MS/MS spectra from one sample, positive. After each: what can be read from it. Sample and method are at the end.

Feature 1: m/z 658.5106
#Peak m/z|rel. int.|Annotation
85.101|5|C6H13+
87.044|10|C4H7O2+
89.060|100|C4H9O2+
117.091|4|C6H13O2+
133.086|62|C6H13O3+
177.112|15|C8H17O4+
221.139|4|C10H21O5+
459.280|20|
Annotation: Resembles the [M+NH4]+ spectrum of Polidocanol (CCCCCCCCCCCCOCCOCCOCCOCCOCCOCCOCCOCCOCCO, m/z 600.4681); the precursor differs by +C3H6O. Formula C33H68O11, [M+NH4]+. The formula is firmer than the structure. Retention time: 648 s.

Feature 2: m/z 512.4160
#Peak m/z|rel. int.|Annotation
89.060|100|C4H9O2+
133.086|71|C6H13O3+
177.112|13|C8H17O4+
239.149|5|C10H23O6+
283.176|5|C12H27O7+
327.202|60|C14H31O8+
Annotation: Ion C26H58NO8+, likely [M+NH4]+ of C26H54O8; structure open. Class: Organooxygen compounds. (p = 0.96). Retention time: 649 s.
Possible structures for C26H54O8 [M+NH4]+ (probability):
Dodecylheptaglycol, CCCCCCCCCCCCOCCOCCOCCOCCOCCOCCOCCO (30%)
CCCCCCCCCCC(C)OCCOCCOCCOCCOCCOCCOCCO (in silico) (5%)
none of these (65%)

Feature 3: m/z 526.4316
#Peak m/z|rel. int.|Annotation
71.085|12|C5H11+
85.101|7|C6H13+
87.044|4|C4H7O2+
89.060|100|
133.086|66|
177.112|12|
239.149|4|C10H23O6+
283.175|4|C12H27O7+
327.201|42|C14H31O8+
509.404|5|C27H57O8+ (NH3 lost)
Annotation: Ion C27H60NO8+, likely [M+NH4]+ of C27H56O8; structure open. (p = 0.98). Retention time: 649 s.
Possible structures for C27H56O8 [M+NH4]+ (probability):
CCCCCCCCCCCCCOCCOCCOCCOCCOCCOCCOCCO (19%)
CCCCCCCCCCCC(C)OCCOCCOCCOCCOCCOCCOCCO (in silico) (10%)
none of these (71%)

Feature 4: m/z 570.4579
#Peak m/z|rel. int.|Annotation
85.101|10|C6H13+
87.044|8|C4H7O2+
89.060|100|C4H9O2+
103.039|9|C4H7O3+
133.086|64|C6H13O3+
177.112|15|C8H17O4+
221.139|4|C10H21O5+
283.176|4|C12H27O7+
371.228|31|C16H35O9+
553.430|4|C29H61O9+ (NH3 lost)
Annotation: Ion C29H64NO9+, likely [M+NH4]+ of C29H60O9; structure open. Class: Organooxygen compounds. (p = 0.95). Retention time: 649 s.
Possible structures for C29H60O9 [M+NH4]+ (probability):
CCCCCCCCCCCC(C)OCCOCCOCCOCCOCCOCCOCCOCCO (26%)
CCCCCCCCCCCCCOCCOCCOCCOCCOCCOCCOCCOCCO (14%)
CCCCCCCCCCC(CC)OCCOCCOCCOCCOCCOCCOCCOCCO (in silico) (4%)
CCCCCCC(CCCCCC)OCCOCCOCCOCCOCCOCCOCCOCCO (in silico) (3%)
none of these (53%)

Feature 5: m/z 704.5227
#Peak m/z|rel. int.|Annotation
81.071|10|
83.087|6|
95.087|13|
97.103|4|
109.103|7|
135.119|4|
563.514|100|C33H72O4P+
Annotation: Composition C38H75NO8P+; not identified further. (p = 0.91). Retention time: 650 s.

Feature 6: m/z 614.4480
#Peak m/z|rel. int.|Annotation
85.101|7|C6H13+
87.044|9|C4H7O2+
89.059|100|C4H9O2+
90.063|15|
103.039|17|C4H7O3+
117.090|5|C6H13O2+
133.086|61|C6H13O3+
134.089|13|
177.112|13|C8H17O4+
178.116|5|
415.255|14|C18H39O10+
416.258|16|
Annotation: Ion C30H64NO11+, likely [M+NH4]+ of C30H60O11; structure open. Class: Carboxylic acids and derivatives. (p = 0.90). Retention time: 651 s.
Possible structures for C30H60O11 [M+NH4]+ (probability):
CCCCCCCCCCCOCCOCCOCCOCCOCCOCCOCCOCCOCCC(=O)O (in silico) (11%)
CCCCCCCCCCCC(=O)OCCOCCOCCOCCOCCOCCOCCOCCOCCO (6%)
CCCCCCCCCCCOCCOCCOCCOCCOCCOCCOCCOCCOCC(=O)OC (in silico) (6%)
none of these (77%)

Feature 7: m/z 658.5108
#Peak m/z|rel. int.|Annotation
85.101|5|C6H13+
87.044|11|C4H7O2+
89.060|100|C4H9O2+
117.091|4|C6H13O2+
133.086|65|C6H13O3+
177.112|16|C8H17O4+
221.139|5|C10H21O5+
459.280|23|
Annotation: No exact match. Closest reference: Polidocanol, CCCCCCCCCCCCOCCOCCOCCOCCOCCOCCOCCOCCOCCO ([M+NH4]+ 600.4681), shifted by +58.0419 (+C3H6O). So [M+NH4]+ of C33H68O11. The link is tentative. Retention time: 652 s.

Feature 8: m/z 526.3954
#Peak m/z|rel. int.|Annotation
71.085|17|C5H11+
85.101|11|C6H13+
87.044|8|C4H7O2+
89.059|100|C4H9O2+
103.039|22|C4H7O3+
103.075|6|C5H11O2+
117.091|4|C6H13O2+
133.086|64|C6H13O3+
177.112|15|C8H17O4+
239.149|4|C10H23O6+
283.176|4|C12H27O7+
327.202|38|C14H31O8+
509.406|9|
Annotation: Ion C26H56NO9+, likely [M+NH4]+ of C26H52O9; structure open. (p = 0.97). Retention time: 652 s.

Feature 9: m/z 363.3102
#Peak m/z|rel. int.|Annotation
71.085|5|C5H11+
89.060|100|
133.086|34|
151.097|5|C6H15O4+
177.113|6|
195.123|28|C8H19O5+
Annotation: Ion C20H43O5+, likely [M+H]+ of C20H42O5; structure open. Class: Organooxygen compounds. (p = 0.98). Retention time: 653 s.
Possible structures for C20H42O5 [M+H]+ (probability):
3,6,9,12-Tetraoxatetracosan-1-ol, CCCCCCCCCCCCOCCOCCOCCOCCO (30%)
2-[2-[2-(2-dodecan-2-yloxyethoxy)ethoxy]ethoxy]ethanol, CCCCCCCCCCC(C)OCCOCCOCCOCCO (8%)
none of these (62%)

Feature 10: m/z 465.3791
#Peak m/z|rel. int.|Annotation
69.070|7|C5H9+
71.085|27|C5H11+
85.101|15|C6H13+
89.060|100|
133.086|48|
177.113|10|
283.177|10|
Annotation: Ion C25H53O7+, likely [M+H]+ of C25H52O7; structure open. Class: Organooxygen compounds. (p = 0.96). Retention time: 654 s.
Possible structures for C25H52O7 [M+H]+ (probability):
CCCCCCCCCCCCCOCCOCCOCCOCCOCCOCCO (30%)
CC(C)CCCCCCCCCCOCCOCCOCCOCCOCCOCCO (12%)
none of these (58%)

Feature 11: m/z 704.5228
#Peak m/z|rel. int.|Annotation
81.071|10|
83.087|6|
89.061|7|
95.087|15|
109.103|7|
121.103|4|
133.088|5|
135.119|5|
137.071|42|
138.074|5|
294.285|4|
391.302|6|
392.305|6|
563.515|100|C33H72O4P+
590.495|10|
Annotation: Composition C38H75NO8P+; not identified further. Class: Glycerophospholipids. (p = 0.91). Retention time: 655 s.

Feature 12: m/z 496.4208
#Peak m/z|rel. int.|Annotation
71.085|6|C5H11+
87.044|6|C4H7O2+
89.059|100|
103.039|20|C4H7O3+
133.086|58|
177.112|11|
195.123|5|C8H19O5+
239.149|4|C10H23O6+
283.176|61|C12H27O7+
Annotation: Ion C26H58NO7+, likely [M+NH4]+ of C26H54O7; structure open. Class: Organooxygen compounds. (p = 0.91). Retention time: 655 s.
Possible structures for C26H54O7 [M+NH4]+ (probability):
3,6,9,12,15,18-Hexaoxadotriacontan-1-ol, CCCCCCCCCCCCCCOCCOCCOCCOCCOCCOCCO (30%)
CCCCCCCCCCCCC(C)OCCOCCOCCOCCOCCOCCO (in silico) (7%)
none of these (63%)

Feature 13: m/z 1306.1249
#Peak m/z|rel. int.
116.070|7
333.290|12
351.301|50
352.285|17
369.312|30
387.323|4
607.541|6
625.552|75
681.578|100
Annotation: Unknown. Retention time: 656 s.

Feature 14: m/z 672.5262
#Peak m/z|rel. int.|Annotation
87.044|13|C4H7O2+
89.060|100|C4H9O2+
103.039|24|C4H7O3+
133.086|63|C6H13O3+
177.112|15|C8H17O4+
459.279|24|C20H43O11+
473.258|4|
Annotation: Ion C34H74NO11+, likely [M+NH4]+ of C34H70O11; structure open. Class: Organooxygen compounds. (p = 0.92). Retention time: 660 s.
Possible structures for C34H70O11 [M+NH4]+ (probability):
CCCCCCCCCCCCCCOCCOCCOCCOCCOCCOCCOCCOCCOCCOCCO (28%)
CCCCCCCCCCCCC(C)OCCOCCOCCOCCOCCOCCOCCOCCOCCOCCO (in silico) (5%)
none of these (67%)

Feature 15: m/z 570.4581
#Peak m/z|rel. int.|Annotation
87.044|5|C4H7O2+
89.060|100|C4H9O2+
133.086|63|C6H13O3+
177.112|14|C8H17O4+
283.176|4|C12H27O7+
371.228|43|C16H35O9+
Annotation: Ion C29H64NO9+, likely [M+NH4]+ of C29H60O9; structure open. Class: Organooxygen compounds. (p = 0.96). Retention time: 662 s.
Possible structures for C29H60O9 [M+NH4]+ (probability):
CCCCCCCCCCCC(C)OCCOCCOCCOCCOCCOCCOCCOCCO (26%)
CCCCCCCCCCCCCOCCOCCOCCOCCOCCOCCOCCOCCO (14%)
CCCCCCCCCCC(CC)OCCOCCOCCOCCOCCOCCOCCOCCO (in silico) (4%)
CCCCCCC(CCCCCC)OCCOCCOCCOCCOCCOCCOCCOCCO (in silico) (3%)
none of these (53%)

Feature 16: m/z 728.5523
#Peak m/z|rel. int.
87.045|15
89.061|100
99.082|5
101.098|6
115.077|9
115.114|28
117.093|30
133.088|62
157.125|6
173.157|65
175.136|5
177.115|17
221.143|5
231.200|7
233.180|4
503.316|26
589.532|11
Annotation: Not annotated. Retention time: 663 s.

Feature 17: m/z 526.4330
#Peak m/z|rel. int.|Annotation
89.060|100|
133.086|69|
177.112|12|
239.149|5|C10H23O6+
283.176|5|C12H27O7+
327.202|57|C14H31O8+
Annotation: Ion C27H60NO8+, likely [M+NH4]+ of C27H56O8; structure open. Class: Organooxygen compounds. (p = 0.99). Retention time: 663 s.
Possible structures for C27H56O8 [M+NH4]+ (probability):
CCCCCCCCCCCCCOCCOCCOCCOCCOCCOCCOCCO (19%)
CCCCCCCCCCCC(C)OCCOCCOCCOCCOCCOCCOCCO (in silico) (10%)
none of these (71%)

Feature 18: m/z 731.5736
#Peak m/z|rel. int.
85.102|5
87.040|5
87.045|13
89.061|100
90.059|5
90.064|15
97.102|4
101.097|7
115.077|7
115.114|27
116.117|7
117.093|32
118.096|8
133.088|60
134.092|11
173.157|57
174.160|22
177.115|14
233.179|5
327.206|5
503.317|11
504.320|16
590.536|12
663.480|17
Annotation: Unknown. Retention time: 663 s.

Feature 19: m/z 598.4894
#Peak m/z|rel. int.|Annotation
87.044|7|C4H7O2+
89.059|100|
133.085|63|
177.112|16|
283.175|5|C12H27O7+
327.201|5|C14H31O8+
371.228|55|C16H35O9+
598.488|16|C31H68NO9+ (precursor)
Annotation: Ion C31H68NO9+, likely [M+NH4]+ of C31H64O9; structure open. (p = 0.93). Retention time: 665 s.
Possible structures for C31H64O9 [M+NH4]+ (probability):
CCCCCCCCCCCCCCCOCCOCCOCCOCCOCCOCCOCCOCCO (26%)
CCCCCCCCCCCCCC(C)OCCOCCOCCOCCOCCOCCOCCOCCO (in silico) (5%)
CC(C)CCCC(C)CCCC(C)CCOCCOCCOCCOCCOCCOCCOCCOCCO (4%)
none of these (65%)

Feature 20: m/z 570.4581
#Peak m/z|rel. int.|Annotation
87.044|5|C4H7O2+
89.060|100|C4H9O2+
133.086|67|C6H13O3+
177.112|15|C8H17O4+
283.176|5|C12H27O7+
327.201|5|C14H31O8+
371.228|51|C16H35O9+
Annotation: Ion C29H64NO9+, likely [M+NH4]+ of C29H60O9; structure open. Class: Organooxygen compounds. (p = 0.96). Retention time: 666 s.
Possible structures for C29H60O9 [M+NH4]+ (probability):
CCCCCCCCCCCC(C)OCCOCCOCCOCCOCCOCCOCCOCCO (26%)
CCCCCCCCCCCCCOCCOCCOCCOCCOCCOCCOCCOCCO (14%)
CCCCCCCCCCC(CC)OCCOCCOCCOCCOCCOCCOCCOCCO (in silico) (4%)
CCCCCCC(CCCCCC)OCCOCCOCCOCCOCCOCCOCCOCCO (in silico) (3%)
none of these (53%)

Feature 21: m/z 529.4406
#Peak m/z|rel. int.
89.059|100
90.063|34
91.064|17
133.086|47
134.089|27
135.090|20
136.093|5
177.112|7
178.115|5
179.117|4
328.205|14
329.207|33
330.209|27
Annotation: No annotation. Retention time: 666 s.

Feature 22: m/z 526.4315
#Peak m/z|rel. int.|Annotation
89.060|100|
133.086|71|
177.112|15|
239.149|5|C10H23O6+
283.176|5|C12H27O7+
327.202|69|C14H31O8+
Annotation: Ion C27H60NO8+, likely [M+NH4]+ of C27H56O8; structure open. (p = 0.99). Retention time: 667 s.
Possible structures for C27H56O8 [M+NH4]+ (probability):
CCCCCCCCCCCCCOCCOCCOCCOCCOCCOCCOCCO (19%)
CCCCCCCCCCCC(C)OCCOCCOCCOCCOCCOCCOCCO (in silico) (10%)
none of these (71%)

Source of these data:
Source: Burkholderia
Instrument: Orbitrap ID-X
Method: Orbitrap ID-X LC-MS/MS
Medium: 2S4G
Extract: methanol pellet extraction
Project: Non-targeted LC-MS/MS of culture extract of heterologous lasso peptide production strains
